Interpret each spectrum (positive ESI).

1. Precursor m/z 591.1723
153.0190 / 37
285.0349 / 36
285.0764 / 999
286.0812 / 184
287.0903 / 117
Ion formula C28H31O14+; adduct and structure open. Likely class: Flavonoids. Estimated probability 0.98. Elutes at 314 s.
Peak formulas, by exact mass: 285.0764 C16H13O5+

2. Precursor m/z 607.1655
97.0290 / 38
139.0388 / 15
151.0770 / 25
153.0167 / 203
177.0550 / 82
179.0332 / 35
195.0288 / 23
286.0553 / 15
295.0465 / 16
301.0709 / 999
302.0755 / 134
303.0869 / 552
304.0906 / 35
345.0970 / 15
Ion formula C28H31O15+; adduct and structure open. Likely class: Flavonoids. Estimated probability 0.96. Elutes at 283 s.
Peak formulas, by exact mass: 303.0869 C16H15O6+; 301.0709 C16H13O6+; 177.0550 C10H9O3+

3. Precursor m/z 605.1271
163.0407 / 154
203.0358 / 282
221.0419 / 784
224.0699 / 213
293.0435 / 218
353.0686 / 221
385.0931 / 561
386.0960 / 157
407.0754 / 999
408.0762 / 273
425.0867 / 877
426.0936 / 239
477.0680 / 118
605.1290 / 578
C29H26NaO13+; most likely C29H26O13 as [M+Na]+. No structure assigned. Estimated probability 0.95. Elutes at 311 s.
Peak formulas, by exact mass: 605.1290 C29H26NaO13+ (precursor); 477.0680 C21H17O13+; 385.0931 C20H17O8+; 293.0435 C15H10NaO5+; 221.0419 C9H10NaO5+

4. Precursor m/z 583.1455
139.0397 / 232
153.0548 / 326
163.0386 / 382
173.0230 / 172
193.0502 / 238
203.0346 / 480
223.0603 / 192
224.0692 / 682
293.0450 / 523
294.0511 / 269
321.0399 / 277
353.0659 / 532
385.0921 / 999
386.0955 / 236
C29H27O13+; most likely C29H26O13 as [M+H]+. No structure assigned. Estimated probability 0.93. Elutes at 312 s.
Peak formulas, by exact mass: 385.0921 C20H17O8+; 353.0659 C19H13O7+; 293.0450 C17H9O5+; 224.0692 C11H12O5+•; 223.0603 C11H11O5+; 203.0346 C11H7O4+; 193.0502 C10H9O4+; 163.0386 C9H7O3+; 153.0548 C8H9O3+; 139.0397 C7H7O3+

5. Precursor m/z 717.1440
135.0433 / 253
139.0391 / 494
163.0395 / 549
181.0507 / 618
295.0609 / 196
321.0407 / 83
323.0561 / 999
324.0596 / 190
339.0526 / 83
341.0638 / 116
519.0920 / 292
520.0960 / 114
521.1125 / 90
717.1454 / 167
C36H29O16+; most likely C36H28O16 as [M+H]+. No structure assigned. Estimated probability 0.92. Elutes at 289 s.
Peak formulas, by exact mass: 717.1454 C36H29O16+ (precursor); 519.0920 C27H19O11+; 323.0561 C18H11O6+; 295.0609 C17H11O5+; 181.0507 C9H9O4+; 163.0395 C9H7O3+; 139.0391 C7H7O3+
Ranked candidates for C36H28O16 [M+H]+: 30% Schizotenuin A, O=C(C=Cc1cc(O)c2oc(-c3ccc(O)c(O)c3)c(C(=O)OC(Cc3ccc(O)c(O)c3)C(=O)O)c2c1)OC(Cc1ccc(O)c(O)c1)C(=O)O; 11% O=C(C=Cc1cc(O)c2oc(-c3ccc(O)cc3O)c(C(=O)OC(Cc3ccc(O)c(O)c3)C(=O)O)c2c1)OC(Cc1ccc(O)c(O)c1)C(=O)O; 4% O=C(C=Cc1ccc(O)c2oc(-c3ccc(O)c(O)c3)c(C(=O)OC(Cc3ccc(O)c(O)c3)C(=O)O)c12)OC(Cc1ccc(O)c(O)c1)C(=O)O; 55% not listed

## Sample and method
Source given for the study: food metagenome
Instrument: maXis
Material: oregano, fresh, garden
Study: GFOP - subsets - Qemistree
